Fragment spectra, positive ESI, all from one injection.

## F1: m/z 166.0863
#1 92.050|11 = C6H6N+ loss of C3H6O2
#2 93.057|5
#3 94.066|7 = C6H8N+ loss of C3H4O2
#4 106.067|9
#5 107.073|27 = C7H9N+•
#6 108.045|13 = C6H6NO+ loss of C3H6O
#7 109.051|4
#8 120.080|42 = C8H10N+ loss of CH2O2
#9 121.088|9
#10 122.060|25 = C7H8NO+ loss of C2H4O
#11 123.068|37 = C7H9NO+•
#12 124.072|4
#13 125.047|6
#14 127.027|4
#15 134.061|3
#16 136.037|8
#17 138.091|4 = C8H12NO+ loss of CO
#18 148.073|3
#19 151.063|100 = C8H9NO2+•
#20 152.064|8
#21 164.072|4
#22 166.086|52 = C9H12NO2+ (precursor)
What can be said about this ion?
C9H12NO2+; most likely C9H11NO2 as [M+H]+. No structure assigned. RT 20 s.

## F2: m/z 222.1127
#1 107.073|50 = C7H9N+•
#2 108.045|14 = C6H6NO+
#3 108.080|13 = C7H10N+
#4 120.080|9 = C8H10N+
#5 122.061|13 = C7H8NO+
#6 132.080|31 = C9H10N+ loss of C3H6O3
#7 133.088|15
#8 134.061|25 = C8H8NO+ loss of C4H8O2
#9 134.097|19 = C9H12N+ loss of C3H4O3
#10 136.074|11
#11 146.059|10
#12 146.096|13 = C10H12N+ loss of C2H4O3
#13 151.061|19
#14 164.072|11
#15 176.073|12
#16 176.107|78 = C11H14NO+ loss of CH2O2
#17 177.110|9
#18 178.086|41 = C10H12NO2+ loss of C2H4O
#19 194.117|78 = C11H16NO2+ loss of CO
#20 220.062|10
#21 220.098|10
#22 222.113|100 = C12H16NO3+ (precursor)
Identity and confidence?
C12H16NO3+; most likely C12H15NO3 as [M+H]+. No structure assigned. RT 23 s.

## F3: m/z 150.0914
#1 80.051|6
#2 81.060|2
#3 93.058|18 = C6H7N+•
#4 94.065|3
#5 104.049|2 = C7H6N+ loss of C2H6O
#6 105.043|2
#7 106.066|5 = C7H8N+ loss of C2H4O
#8 107.072|3
#9 108.045|34 = C6H6NO+ loss of C3H6
#10 109.052|31 = C6H7NO+•
#11 110.058|2
#12 117.057|5 = C8H7N+•
#13 120.045|16 = C7H6NO+ loss of C2H6
#14 122.060|10 = C7H8NO+ loss of C2H4
#15 124.077|2
#16 126.055|16
#17 133.049|4
#18 134.058|6
#19 135.072|3
#20 148.075|6
#21 150.092|100 = C9H12NO+ (precursor)
Best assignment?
The ion is C9H12NO+. RT 24 s.

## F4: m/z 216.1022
#1 83.051|3
#2 94.065|3 = C6H8N+
#3 107.073|14 = C7H9N+•
#4 123.043|10 = C7H7O2+ loss of C6H7N
#5 124.075|4 = C7H10NO+ loss of C6H4O
#6 131.072|6
#7 144.081|5 = C10H10N+ loss of C3H4O2
#8 146.097|5 = C10H12N+ loss of C3H2O2
#9 162.093|4
#10 168.071|4
#11 169.089|4 = C12H11N+•
#12 170.096|4 = C12H12N+ loss of CH2O2
#13 173.067|5
#14 174.079|5
#15 186.089|4
#16 198.095|4
#17 200.069|8
#18 203.095|12 = C12H13NO2+•
#19 214.145|6
#20 216.102|100 = C13H14NO2+ (precursor)
Which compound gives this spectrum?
The ion is C13H14NO2+. RT 27 s.

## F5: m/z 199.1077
#1 80.050|4 = C5H6N+
#2 94.066|4 = C6H8N+
#3 107.061|11
#4 108.069|43 = C6H8N2+•
#5 109.077|79 = C6H9N2+ loss of C3H6O3
#6 110.082|7
#7 111.055|6 = C5H7N2O+ loss of C4H8O2
#8 118.054|8
#9 120.068|10 = C7H8N2+•
#10 121.076|89 = C7H9N2+ loss of C2H6O3
#11 122.082|7
#12 125.072|22 = C6H9N2O+ loss of C3H6O2
#13 133.076|75 = C8H9N2+ loss of CH6O3
#14 134.085|10 = C8H10N2+•
#15 135.091|100 = C8H11N2+ loss of CH2O2 + H2O
#16 136.097|4
#17 137.072|15
#18 145.076|17 = C9H9N2+ loss of 3 H2O
#19 151.085|13
#20 163.087|53 = C9H11N2O+ loss of 2 H2O
#21 181.098|14
#22 199.107|6 = C9H15N2O3+ (precursor)
Which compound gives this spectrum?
C9H15N2O3+; most likely C9H14N2O3 as [M+H]+. No structure assigned. Class: Diazines. RT 28 s.
Possible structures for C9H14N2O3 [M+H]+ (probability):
- 2-Methyl-3-(2',3',4'-trihydroxybutyl)pyrazine, Cc1nccnc1CC(O)C(O)CO, p=36%
- 4-(6-methylpyrazin-2-yl)butane-1,2,3-triol, Cc1cncc(CC(O)C(O)CO)n1, p=17%
- not listed, p=47%

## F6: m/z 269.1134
#1 111.091|6 = C6H11N2+
#2 114.055|38 = C5H8NO2+
#3 123.093|5
#4 124.076|6 = C7H10NO+
#5 136.075|5
#6 139.086|34 = C7H11N2O+
#7 140.070|19 = C7H10NO2+
#8 142.086|55 = C7H12NO2+
#9 151.087|13 = C8H11N2O+
#10 152.067|4
#11 163.086|4 = C9H11N2O+
#12 164.068|4
#13 165.103|7 = C9H13N2O+
#14 169.098|16 = C8H13N2O2+
#15 178.070|5
#16 183.112|23 = C9H15N2O2+ loss of C3H2O3
#17 184.111|4
#18 197.093|27 = C9H13N2O3+ loss of C3H4O2
#19 211.107|100 = C10H15N2O3+ loss of C2H2O2
#20 223.107|9 = C11H15N2O3+ loss of CH2O2
#21 267.141|4
#22 269.114|4 = C12H17N2O5+ (precursor)
Identity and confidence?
Best ion formula, uncertain: C12H17N2O5+. RT 29 s.

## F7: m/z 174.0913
#1 81.034|4 = C5H5O+ loss of C6H7N
#2 92.050|3 = C6H6N+ loss of C5H6O
#3 93.058|4
#4 94.066|3
#5 103.054|2
#6 106.065|3 = C7H8N+ loss of C4H4O
#7 107.073|20 = C7H9N+•
#8 115.054|3 = C9H7+ loss of C2H5NO
#9 125.047|10
#10 130.066|9 = C9H8N+ loss of C2H4O
#11 131.073|12 = C9H9N+•
#12 132.080|9
#13 144.081|52 = C10H10N+ loss of CH2O
#14 145.086|6
#15 146.096|9 = C10H12N+ loss of CO
#16 174.091|100 = C11H12NO+ (precursor)
Which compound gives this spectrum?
The ion is C11H12NO+. RT 34 s.

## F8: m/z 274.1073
#1 198.055|3 = C12H8NO2+ loss of C3H8O2
#2 213.078|3
#3 216.066|9 = C12H10NO3+ loss of C3H6O
#4 226.050|4 = C13H8NO3+ loss of C2H8O
#5 241.073|3
#6 244.060|13 = C13H10NO4+ loss of C2H6
#7 245.066|2
#8 258.075|7 = C14H12NO4+ loss of CH4
#9 259.084|72 = C14H13NO4+•
#10 260.087|8
#11 274.108|100 = C15H16NO4+ (precursor)
Which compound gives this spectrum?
C15H16NO4+; most likely C15H15NO4 as [M+H]+. No structure assigned. RT 35 s.

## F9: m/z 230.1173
#1 154.065|3
#2 172.076|8 = C11H10NO+ loss of C3H6O
#3 200.071|39 = C12H10NO2+ loss of C2H6
#4 201.073|4
#5 214.087|4
#6 215.094|100 = C13H13NO2+•
#7 216.098|10
#8 230.118|50 = C14H16NO2+ (precursor)
Best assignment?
C14H16NO2+; most likely C14H15NO2 as [M+H]+. No structure assigned. RT 36 s.

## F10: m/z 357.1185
#1 117.033|7 = C8H5O+
#2 123.045|8 = C7H7O2+
#3 135.044|22 = C8H7O2+
#4 145.027|15
#5 163.039|100 = C9H7O3+
#6 164.043|9
#7 165.054|11 = C9H9O3+
What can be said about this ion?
C16H21O9+; most likely C16H20O9 as [M+H]+. No structure assigned. RT 48 s.

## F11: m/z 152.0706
#1 80.051|5
#2 95.070|4
#3 106.066|4 = C7H8N+ loss of CH2O2
#4 108.046|6
#5 110.060|45 = C6H8NO+ loss of C2H2O
#6 123.073|5
#7 124.037|5
#8 126.054|13 = C6H8NO2+ loss of C2H2
#9 134.059|100 = C8H8NO+ loss of H2O
#10 135.062|12
#11 137.082|5
#12 152.071|18 = C8H10NO2+ (precursor)
What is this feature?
C8H10NO2+; most likely C8H9NO2 as [M+H]+. No structure assigned. RT 51 s.

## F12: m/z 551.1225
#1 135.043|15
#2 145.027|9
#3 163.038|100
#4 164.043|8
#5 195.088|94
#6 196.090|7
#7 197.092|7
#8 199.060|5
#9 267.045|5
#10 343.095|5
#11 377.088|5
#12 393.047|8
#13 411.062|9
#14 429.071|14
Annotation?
Unassigned. RT 52 s.

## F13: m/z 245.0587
#1 80.051|14
#2 96.044|6 = C5H6NO+
#3 108.045|12 = C6H6NO+
#4 114.037|23 = C5H8NS+
#5 116.032|4
#6 125.007|3
#7 142.031|100 = C6H8NOS+
#8 144.029|4 = C5H6NO4+
#9 179.069|3
#10 228.102|4
Which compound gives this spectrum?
C9H13N2O4S+; most likely C9H12N2O4S as [M+H]+. No structure assigned. Class: Carboxylic acids and derivatives. RT 54 s.
Possible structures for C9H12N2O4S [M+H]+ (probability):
- O=C(O)CNC(=O)C1CSC2CCC(=O)N21 (in silico), p=10%
- O=C(O)CNC(=O)C12CCC(=O)N1CCS2 (in silico), p=5%
- not listed, p=85%

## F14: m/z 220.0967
#1 120.079|4
#2 122.060|5 = C7H8NO+ loss of C5H6O2
#3 132.045|6 = C8H6NO+ loss of C4H8O2
#4 132.079|4
#5 136.075|3 = C8H10NO+ loss of C4H4O2
#6 146.059|2
#7 150.054|7 = C8H8NO2+ loss of C4H6O
#8 151.062|20 = C8H9NO2+•
#9 152.072|5
#10 160.076|4 = C10H10NO+ loss of C2H4O2
#11 162.092|3 = C10H12NO+ loss of C2H2O2
#12 164.070|71 = C9H10NO2+ loss of C3H4O
#13 165.074|11
#14 174.091|4 = C11H12NO+ loss of CH2O2
#15 176.073|8
#16 176.109|3
#17 177.078|5
#18 178.050|78 = C9H8NO3+ loss of C3H6
#19 179.053|10
#20 192.100|7
#21 218.080|3
#22 220.097|100 = C12H14NO3+ (precursor)
Annotation?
The ion is C12H14NO3+. RT 55 s.

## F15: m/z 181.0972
#1 108.069|3
#2 109.076|4
#3 121.076|70 = C7H9N2+ loss of C2H4O2
#4 122.083|22 = C7H10N2+•
#5 133.076|100 = C8H9N2+ loss of CH4O2
#6 134.079|7
#7 135.092|13 = C8H11N2+ loss of CH2O2
#8 149.071|4
What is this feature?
The ion is C9H13N2O2+. RT 60 s.

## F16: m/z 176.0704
#1 80.049|4
#2 108.045|100 = C6H6NO+ loss of C4H4O
#3 109.047|6
#4 120.082|3
#5 126.055|8 = C6H8NO2+ loss of C4H2
#6 133.052|28 = C8H7NO+•
#7 134.057|6
#8 146.060|8 = C9H8NO+ loss of CH2O
#9 148.077|10
#10 176.069|6 = C10H10NO2+ (precursor)
What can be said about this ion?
C10H10NO2+; most likely C10H9NO2 as [M+H]+. No structure assigned. RT 67 s.
Possible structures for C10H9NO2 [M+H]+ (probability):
- Oc1ccc(Cc2ccco2)nc1 (in silico), p=17%
- not listed, p=83%

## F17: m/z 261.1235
#1 70.067|5
#2 81.035|4
#3 91.055|9 = C7H7+ benzyl/tropylium
#4 98.060|4 = C5H8NO+
#5 107.049|100 = C7H7O+ hydroxybenzyl
#6 108.051|7
#7 113.070|16 = C5H9N2O+
#8 119.050|7 = C8H7O+
#9 122.061|8
#10 136.076|48 = C8H10NO+ tyrosine immonium
#11 137.075|6
#12 147.043|12
#13 154.073|27 = C7H10N2O2+•
#14 155.081|33 = C7H11N2O2+ (*C1N=C(O)C2CCCN2C1=O)
#15 156.082|4
#16 188.105|7
#17 215.119|4
#18 233.130|6
#19 259.115|5
#20 261.122|9
Annotation?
Putatively cyclo(tyrosyl-prolyl) (C14H16N2O3, [M+H]+): O=C1C(Cc2ccc(O)cc2)N=C(O)C2CCCN12 Stereochemistry is not determined. Belongs to Organic acids and derivatives / Carboxylic acids and derivatives. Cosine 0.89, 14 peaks. RT 82 s.

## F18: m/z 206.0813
#1 103.056|5
#2 116.047|7
#3 117.057|13 = C8H7N+•
#4 120.081|15 = C8H10N+ loss of C3H2O3
#5 131.074|8
#6 132.083|17
#7 147.068|7
#8 149.048|5
#9 160.076|31 = C10H10NO+ loss of CH2O2
#10 161.087|8
#11 178.086|100 = C10H12NO2+ loss of CO
#12 179.093|8
#13 188.072|14
#14 204.106|7
#15 206.082|23 = C11H12NO3+ (precursor)
Best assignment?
C11H12NO3+; most likely C11H11NO3 as [M+H]+. No structure assigned. RT 82 s.

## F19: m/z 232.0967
#1 95.049|4 = C6H7O+
#2 121.063|2
#3 130.064|2
#4 138.056|9
#5 142.064|3
#6 144.080|8 = C10H10N+ loss of C3H4O3
#7 145.082|2
#8 147.042|2
#9 151.062|19 = C8H9NO2+•
#10 152.070|2 = C8H10NO2+ loss of C5H4O
#11 158.096|2 = C11H12N+ loss of C2H2O3
#12 174.054|2
#13 175.061|3
#14 186.088|8
#15 188.071|27 = C11H10NO2+ loss of C2H4O
#16 188.107|7 = C12H14NO+ loss of CO2
#17 189.079|3 = C11H11NO2+•
#18 190.087|3 = C11H12NO2+ loss of C2H2O
#19 204.101|8
#20 216.066|3 = C12H10NO3+ loss of CH4
#21 217.072|3
#22 232.097|100 = C13H14NO3+ (precursor)
Annotation?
The ion is C13H14NO3+. RT 86 s.

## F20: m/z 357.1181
#1 117.033|12 = C8H5O+
#2 123.044|74 = C7H7O2+
#3 135.044|21 = C8H7O2+
#4 137.056|10
#5 145.026|17
#6 147.042|6
#7 163.039|100 = C9H7O3+
#8 164.042|10
#9 165.054|60 = C9H9O3+
#10 166.059|5
Best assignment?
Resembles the [M+H]+ spectrum of 1,3,5-trihydroxy-4-[(E)-3-(3-hydroxy-4-methoxyphenyl)prop-2-enoyl]oxycyclohexane-1-carboxylic acid (COc1ccc(C=CC(=O)OC2C(O)CC(O)(C(=O)O)CC2O)cc1O, m/z 369.1180); the precursor differs by -C. Formula C16H20O9, [M+H]+. The formula is firmer than the structure. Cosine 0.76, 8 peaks. RT 87 s.

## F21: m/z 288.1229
#1 135.041|6
#2 158.971|5
#3 198.053|5
#4 212.071|6 = C13H10NO2+ loss of C3H8O2
#5 230.083|9
#6 240.067|10 = C14H10NO3+ loss of C2H8O
#7 256.096|5 = C15H14NO3+ loss of CH4O
#8 258.077|100 = C14H12NO4+ loss of C2H6
#9 259.082|8
#10 273.100|77 = C15H15NO4+•
#11 274.102|14
#12 288.123|69 = C16H18NO4+ (precursor)
Which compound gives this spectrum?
C16H18NO4+; most likely C16H17NO4 as [M+H]+. No structure assigned. RT 89 s.
Possible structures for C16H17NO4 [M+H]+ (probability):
- 1,2,7,8-tetramethoxy-9H-carbazole, COc1ccc2c([nH]c3c(OC)c(OC)ccc32)c1OC, p=9%
- 1,5,6,7-tetramethoxy-9H-carbazole, COc1cc2[nH]c3c(OC)cccc3c2c(OC)c1OC, p=7%
- 1,2,3,4-tetramethoxy-9H-carbazole, COc1c(OC)c(OC)c2c([nH]c3ccccc32)c1OC, p=7%
- 1,2,3,8-tetramethoxy-9H-carbazole, COc1cc2c([nH]c3c(OC)cccc32)c(OC)c1OC, p=5%
- 1,2,4,8-tetramethoxy-9H-carbazole, COc1cc(OC)c2c([nH]c3c(OC)cccc32)c1OC, p=5%
- not listed, p=67%

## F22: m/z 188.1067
#1 92.048|4
#2 94.066|5 = C6H8N+ loss of C6H6O
#3 95.050|9 = C6H7O+ loss of C6H7N
#4 107.073|25 = C7H9N+•
#5 125.047|6
#6 130.064|4
#7 131.073|8 = C9H9N+•
#8 144.080|77 = C10H10N+ loss of C2H4O
#9 145.085|8
#10 146.095|3
#11 158.097|4 = C11H12N+ loss of CH2O
#12 172.075|7 = C11H10NO+ loss of CH4
#13 173.083|3
#14 188.107|100 = C12H14NO+ (precursor)
What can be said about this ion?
The ion is C12H14NO+. Class: Pyridines and derivatives. RT 96 s.

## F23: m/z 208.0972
#1 91.055|14 = C7H7+
#2 119.049|68 = C8H7O+ loss of C3H7NO2
#3 136.110|9
#4 147.044|100 = C9H7O2+ loss of C2H7NO
#5 148.047|7
#6 160.080|5
#7 181.132|5
What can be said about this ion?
The ion is C11H14NO3+. Class: Cinnamic acids and derivatives. RT 117 s.

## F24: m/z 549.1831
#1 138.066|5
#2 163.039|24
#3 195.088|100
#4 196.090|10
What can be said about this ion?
No annotation. RT 127 s.

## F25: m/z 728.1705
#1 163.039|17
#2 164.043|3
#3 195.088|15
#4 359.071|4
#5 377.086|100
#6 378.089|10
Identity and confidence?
No confident match or formula. RT 129 s.

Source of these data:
Source given for the study: food metagenome
Acquired on: maXis
Study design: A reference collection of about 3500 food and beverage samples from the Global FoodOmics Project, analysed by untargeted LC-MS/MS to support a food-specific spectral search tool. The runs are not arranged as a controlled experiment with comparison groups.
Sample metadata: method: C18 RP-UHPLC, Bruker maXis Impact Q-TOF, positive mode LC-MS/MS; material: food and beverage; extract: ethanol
Title: Global Foodomics dataset 3500
